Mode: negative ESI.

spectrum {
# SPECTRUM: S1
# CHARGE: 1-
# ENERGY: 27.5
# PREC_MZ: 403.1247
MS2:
59.014 [12] [C2H3O2-],
71.014 [9] [C3H3O2-],
89.024 [6] [C3H5O3-],
93.035 [34] [C6H5O-],
101.025 [8] [C4H5O3-],
121.051 [6] [C4H9O4-],
137.025 [100] [C7H5O3-],
138.028 [4],
161.025 [6] [C9H5O3-],
179.035 [8] [C9H7O4-],
239.056 [5] [C11H11O6-],
403.124 [88] [precursor]
}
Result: C17H23O11-; most likely C17H24O11 as [M-H]-. No structure assigned. Confidence 0.99.

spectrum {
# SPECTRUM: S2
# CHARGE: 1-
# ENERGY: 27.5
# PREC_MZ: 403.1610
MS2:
57.034 [8] [C3H5O-],
59.014 [16] [C2H3O2-],
61.988 [5],
69.035 [4] [C4H5O-],
71.014 [14] [C3H3O2-],
73.029 [5] [C3H5O2-],
75.009 [22] [C2H3O3-],
83.014 [4] [C4H3O2-],
85.030 [14] [C4H5O2-],
87.009 [10] [C3H3O3-],
97.030 [5] [C5H5O2-],
99.009 [5] [C4H3O3-],
125.025 [8] [C6H5O3-],
129.020 [11] [C5H5O4-],
137.025 [16] [C7H5O3-],
141.020 [4] [C6H5O4-],
165.020 [6] [C8H5O4-],
177.041 [54] [C6H9O6-],
181.123 [23] [C11H17O2-],
225.113 [27] [C12H17O4-],
385.154 [14],
403.161 [100] [precursor]
}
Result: Composition C18H27O10-; not identified further. Confidence 0.99.

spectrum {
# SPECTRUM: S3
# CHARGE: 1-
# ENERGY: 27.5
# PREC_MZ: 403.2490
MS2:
59.014 [18] [C2H3O2-],
325.217 [9] [C22H29O2-],
343.228 [65] [C22H31O3-],
344.231 [9],
403.249 [100] [precursor]
}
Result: Composition C24H35O5-; not identified further. Class: Steroids and steroid derivatives. Confidence 0.95.
